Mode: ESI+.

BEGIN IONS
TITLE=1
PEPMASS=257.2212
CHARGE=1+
59.0497 4 C3H7O+
81.0702 4
95.0856 6 C7H11+
105.0335 12 C7H5O+
109.0648 6 C7H9O+
109.1010 4
121.1012 4
163.0744 18
177.1635 11 C13H21+ (loss of CH8N2O2)
194.1896 32 C13H24N+ (loss of CH5NO2)
212.2011 5 C13H26NO+ (loss of CH3NO)
222.1843 22 C14H24NO+ (loss of H2O + NH3)
240.1953 100 C14H26NO2+ (loss of NH3)
241.1996 4
END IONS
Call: Likely formula C14H25NO2 ([M+NH4]+, ion C14H29N2O2+). (p = 0.74). Eluted at 8.2 min.

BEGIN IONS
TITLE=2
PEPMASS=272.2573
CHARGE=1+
51.9921 2
53.9262 2
53.9778 2
57.0705 2 C4H9+
58.0657 3 C3H8N+
63.8840 2
104.0705 16 C4H10NO2+
148.8146 2
154.0959 2
203.2573 3
272.2573 100 C16H34NO2+ precursor
END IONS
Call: Likely formula C16H33NO2 ([M+H]+, ion C16H34NO2+). (p = 0.96). Eluted at 8.5 min.
Possible structures (probability): 2-(Dodecyldimethylammonio)acetate, CCCCCCCCCCCC[N+](C)(C)CC(=O)[O-] as [M+H]+, p=49%; Dodecyl methacrylate, C=C(C)C(=O)OCCCCCCCCCCCC as [M+NH4]+, p=8%; dodecyl 2-(dimethylamino)acetate, CCCCCCCCCCCCOC(=O)CN(C)C as [M+H]+, p=6%; not listed, p=37%

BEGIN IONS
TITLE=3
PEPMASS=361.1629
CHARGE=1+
121.0646 15 C8H9O+
137.0594 16 C8H9O2+
151.0748 16 C9H11O2+
153.0541 14 C8H9O3+
157.0645 15 C11H9O+
161.0590 21 C10H9O2+
163.0748 33 C10H11O2+
167.0699 69 C9H11O3+
181.0854 100 C10H13O3+
189.0904 71 C12H13O2+
225.0908 14 C15H13O2+
257.1161 27 C16H17O3+
285.1098 35
315.1213 17 C18H19O5+ (loss of C2H6O)
END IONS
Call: Composition C20H25O6+; not identified further. (p = 1.00). Eluted at 8.0 min.

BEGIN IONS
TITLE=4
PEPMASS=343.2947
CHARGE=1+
81.0701 3
93.0704 4
95.0859 5 C7H11+
98.9843 14
105.0338 7 C7H5O+
107.0858 3
109.1013 3
137.0595 3
163.0626 3
163.0754 16 C10H11O2+
205.1231 3
240.2312 100 C15H30NO+
241.2345 6
302.1413 3
END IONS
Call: Composition C19H39N2O3+; not identified further. Likely class: Carboxylic acids and derivatives. (p = 1.00). Eluted at 8.5 min.

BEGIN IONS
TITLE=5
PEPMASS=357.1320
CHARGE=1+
137.0593 100 C8H9O2+
161.0959 47 C11H13O+
162.0669 11 C10H10O2+•
175.0751 23 C11H11O2+
177.0552 11 C10H9O3+
177.0914 16 C11H13O2+
203.0701 41 C12H11O3+
215.0700 12 C13H11O3+
249.1830 55
277.0869 32 C18H13O3+ (loss of C2H8O3)
286.1186 56 C17H18O4+•
307.0953 12 C19H15O4+ (loss of CH6O2)
309.1118 15 C19H17O4+ (loss of CH4O2)
325.1035 9
END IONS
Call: Composition C20H21O6+; not identified further. (p = 0.99). Eluted at 7.9 min.

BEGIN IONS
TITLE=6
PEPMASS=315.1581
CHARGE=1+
91.0545 9
92.0578 7
105.0701 3 C8H9+
106.0866 4
107.0492 100 C7H7O+
108.0526 5
121.0649 3 C8H9O+
133.0645 69 C9H9O+
134.0681 4
149.0229 3
296.2944 4
END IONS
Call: Formula C19H22O4, ion [M+H]+. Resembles Platyphyllonol (O=C(CCc1ccc(O)cc1)CC(O)CCc1ccc(O)cc1) but not peak for peak; possibly an isomer. Eluted at 8.3 min.

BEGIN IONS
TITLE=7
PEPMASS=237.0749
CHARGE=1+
95.0493 21 C6H7O+
107.0859 13 C8H11+
111.0443 30 C6H7O2+
121.1012 12 C9H13+
125.0599 29 C7H9O2+
137.0595 34 C8H9O2+
138.0669 71 C8H10O2+•
139.0385 12 C7H7O3+ (loss of C5H6O2)
139.0757 30 C8H11O2+ (loss of C4H2O3)
151.0753 24 C9H11O2+ (loss of C3H2O3)
152.0462 100 C8H8O3+•
153.0544 26 C8H9O3+ (loss of C4H4O2)
159.0647 50
180.0417 14 C9H8O4+•
END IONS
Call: Composition C12H13O5+; not identified further. (p = 0.98). Eluted at 8.4 min.

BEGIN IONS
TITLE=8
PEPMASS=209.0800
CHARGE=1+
55.0185 23 C3H3O+
84.9601 27
93.0701 20 C7H9+
103.0543 16 C8H7+
106.0415 20
121.0647 56 C8H9O+ (loss of C3H4O3)
131.0489 17 C9H7O+ (loss of C2H6O3)
145.0280 29 C9H5O2+ (loss of C2H8O2)
149.0593 84 C9H9O2+ (loss of C2H4O2)
153.0905 13
177.0541 100 C10H9O3+ (loss of CH4O)
181.0854 19
191.0697 51 C11H11O3+ (loss of H2O)
209.0803 55 C11H13O4+ precursor
END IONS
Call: Formula C11H12O4, ion [M+H]+. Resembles Sinapaldehyde (COc1cc(C=CC=O)cc(OC)c1O) but not peak for peak; possibly an isomer. Eluted at 8.1 min.

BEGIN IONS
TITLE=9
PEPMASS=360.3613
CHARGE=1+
58.0657 6 C3H8N+
83.0116 6
83.0496 8
85.0289 9
91.0546 10 C7H7+
105.0336 11
119.0854 100 C9H11+
137.0591 8
151.0745 7
153.0910 9
163.0749 63
167.0701 9
240.2684 33 C16H34N+
360.3600 69 C25H46N+ precursor
END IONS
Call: Likely formula C25H46N ([M]+, ion C25H46N+). (p = 0.95). Eluted at 8.7 min.
Possible structures for C25H46N [M]+ (probability): (4-ethylphenyl)methyl-dimethyl-tetradecylazanium, CCCCCCCCCCCCCC[N+](C)(C)Cc1ccc(CC)cc1, p=47%; not listed, p=53%

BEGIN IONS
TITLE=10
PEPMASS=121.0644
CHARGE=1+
56.9654 33
59.0496 16
61.0079 4
70.0130 32
79.0182 100 C5H3O+ (loss of C3H6)
84.9600 4
88.0234 45
91.0545 13 C7H7+ (loss of CH2O)
93.0700 26 C7H9+ (loss of CO)
94.0655 3
95.0494 10 C6H7O+ (loss of C2H2)
103.0545 6 C8H7+ (loss of H2O)
105.0698 4
121.0648 37 C8H9O+ precursor
END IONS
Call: Composition C8H9O+; not identified further. (p = 0.97). Eluted at 8.0 min.

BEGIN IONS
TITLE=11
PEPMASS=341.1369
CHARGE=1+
114.0913 12
127.1101 8
133.0647 7 C9H9O+
137.0592 100 C8H9O2+
161.0596 11 C10H9O2+
167.0704 7 C9H11O3+
175.0751 26 C11H11O2+
187.0752 13 C12H11O2+
251.1061 12 C17H15O2+ (loss of C3H6O3)
279.1003 10 C18H15O3+ (loss of C2H6O2)
281.1141 7
291.1005 8 C19H15O3+ (loss of CH6O2)
301.1392 12
309.1100 10 C19H17O4+ (loss of CH4O)
END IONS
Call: Composition C20H21O5+; not identified further. (p = 1.00). Eluted at 8.1 min.

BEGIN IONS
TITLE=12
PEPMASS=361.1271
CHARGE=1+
107.0493 32 C7H7O+
121.0645 15 C8H9O+
161.0595 14 C10H9O2+
163.0751 44 C10H11O2+
167.0696 100 C9H11O3+
179.0701 31 C10H11O3+
181.0855 32 C10H13O3+
191.0702 14 C11H11O3+
223.0761 26 C15H11O2+
251.0696 26 C16H11O3+
283.0947 71 C17H15O4+ (loss of C2H6O3)
284.0997 17
329.0999 33 C18H17O6+ (loss of CH4O)
343.1165 17 C19H19O6+ (loss of H2O)
END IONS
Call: Likely formula C19H20O7 ([M+H]+, ion C19H21O7+). (p = 0.79). Eluted at 8.1 min.

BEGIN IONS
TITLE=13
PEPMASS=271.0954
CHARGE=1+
119.0490 18 C8H7O+
153.0699 19 C12H9+
155.0854 19 C12H11+
165.0693 49 C13H9+
181.0642 15 C13H9O+ (loss of C3H6O3)
183.0801 86 C13H11O+ (loss of C3H4O3)
193.0640 29 C14H9O+ (loss of C2H6O3)
195.1378 21
206.9400 30
211.0746 100 C14H11O2+ (loss of C2H4O2)
221.0598 23 C15H9O2+ (loss of CH6O2)
230.2108 9
239.0701 18 C15H11O3+ (loss of CH4O)
271.0951 80 C16H15O4+ precursor
END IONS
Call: Likely formula C16H14O4 ([M+H]+, ion C16H15O4+). (p = 0.77). Eluted at 8.8 min.

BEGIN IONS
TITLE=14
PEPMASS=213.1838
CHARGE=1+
57.0705 10 C4H9+
69.0705 12 C5H9+
81.0701 11 C6H9+
95.0496 10 C6H7O+
95.0858 28 C7H11+
97.1012 13 C7H13+
107.0858 10 C8H11+
109.1010 60 C8H13+
125.0960 24 C8H13O+ (loss of C5H12O)
127.1112 100 C8H15O+ (loss of C5H10O)
135.1165 10 C10H15+ (loss of C3H10O2)
153.1268 10 C10H17O+ (loss of C3H8O)
180.1380 14
198.1481 51
END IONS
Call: Likely formula C13H24O2 ([M+H]+, ion C13H25O2+). (p = 0.93). Eluted at 8.0 min.

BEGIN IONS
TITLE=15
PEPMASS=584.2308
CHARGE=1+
95.0496 4
97.0287 2
121.0649 12 C8H9O+
151.0387 19 C8H7O3+
165.0542 100 C9H9O3+
166.0584 6
167.0699 2
313.1060 3
562.9139 2
END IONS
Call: Likely formula C27H34O13 ([M+NH4]+, ion C27H38NO13+). Likely class: Prenol lipids. (p = 0.96). Eluted at 8.2 min.
Possible structures for C27H34O13 [M+NH4]+ (probability): CC=C1C(OC2OC(CO)C(O)C(O)C2O)OC=C(C(=O)OC)C1CC(=O)Oc1ccc(CCOC(C)=O)cc1 (in silico), p=12%; not listed, p=88%

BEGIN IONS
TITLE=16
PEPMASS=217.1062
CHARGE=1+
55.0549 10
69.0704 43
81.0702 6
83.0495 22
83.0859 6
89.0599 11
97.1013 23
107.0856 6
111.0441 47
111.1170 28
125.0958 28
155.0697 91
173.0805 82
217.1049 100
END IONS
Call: Unassigned. Eluted at 8.8 min.

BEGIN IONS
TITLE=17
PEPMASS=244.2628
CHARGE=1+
57.0703 6 C4H9+
62.0606 18 C2H8NO+
71.0860 1 C5H11+
81.0701 1 C6H9+
85.1015 3 C6H13+
87.0443 2
95.0852 2 C7H11+
107.0855 2
121.1010 5
141.0903 6
163.1116 2
183.1015 2
195.0651 8
244.2627 100 C15H34NO+ precursor
END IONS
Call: Composition C15H34NO+; not identified further. (p = 0.93). Eluted at 8.0 min.
Possible structures for C15H33NO [M+H]+ (probability): 2-(tridecan-2-ylamino)ethanol, CCCCCCCCCCCC(C)NCCO, p=11%; not listed, p=89%

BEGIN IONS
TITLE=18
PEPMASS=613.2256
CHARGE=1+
137.0598 10 C8H9O2+
151.0385 26 C8H7O3+
153.0545 5 C8H9O3+
167.0694 39 C9H11O3+
173.0591 5 C11H9O2+
177.0545 5 C10H9O3+
181.0491 57 C9H9O4+
191.0698 100 C11H11O3+
192.0737 5
205.0863 5 C12H13O3+
233.0809 11 C13H13O4+
235.0967 5 C13H15O4+
267.1010 6 C17H15O3+
337.2733 15
END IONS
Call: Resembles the [M+H]+ spectrum of HDPP-syringaresinol (COc1cc(C(=O)C(CO)Oc2c(OC)cc(C3OCC4C(c5cc(OC)c(O)c(OC)c5)OCC34)cc2OC)cc(OC)c1O, m/z 643.2385); the precursor differs by -CH2O. Likely C32H36O12, observed as [M+H]+. The link is tentative. Eluted at 8.3 min.

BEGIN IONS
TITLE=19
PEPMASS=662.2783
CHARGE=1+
93.0337 24 C6H5O+
106.0415 11 C7H6O+•
121.0646 23 C8H9O+
125.0593 12 C7H9O2+
149.0594 58 C9H9O2+
153.0906 22 C9H13O2+
167.0698 43 C9H11O3+
177.0540 66 C10H9O3+
181.0491 79 C9H9O4+
181.0851 50 C10H13O3+
191.0695 100 C11H11O3+
209.0800 67 C11H13O4+
233.0800 13 C13H13O4+
235.0965 11 C13H15O4+
END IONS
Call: Likely formula C33H40O13 ([M+NH4]+, ion C33H44NO13+). (p = 0.99). Eluted at 8.1 min.

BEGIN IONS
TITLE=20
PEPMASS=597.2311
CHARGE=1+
67.0547 7 C5H7+
95.0860 7 C7H11+
137.0600 7 C8H9O2+
147.0435 40 C9H7O2+
161.0591 7 C10H9O2+
167.0699 58 C9H11O3+
173.0599 6 C11H9O2+
179.0697 12 C10H11O3+
181.0489 83 C9H9O4+
191.0696 100 C11H11O3+
233.0825 8
235.0963 6 C13H15O4+
337.2718 18
529.8153 7
END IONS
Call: Likely formula C32H36O11 ([M+H]+, ion C32H37O11+). (p = 0.75). Eluted at 8.2 min.

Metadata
Listed for the study as a whole: Bacteria, Fungi
Acquired on: Q Exactive Plus
Study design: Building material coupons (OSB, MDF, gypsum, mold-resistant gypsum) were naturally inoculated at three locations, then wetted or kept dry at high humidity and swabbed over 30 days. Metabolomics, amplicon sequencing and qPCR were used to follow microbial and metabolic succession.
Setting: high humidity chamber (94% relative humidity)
Material: building material coupon swab
Data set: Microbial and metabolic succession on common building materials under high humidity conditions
Keywords: metabolomics, built environment
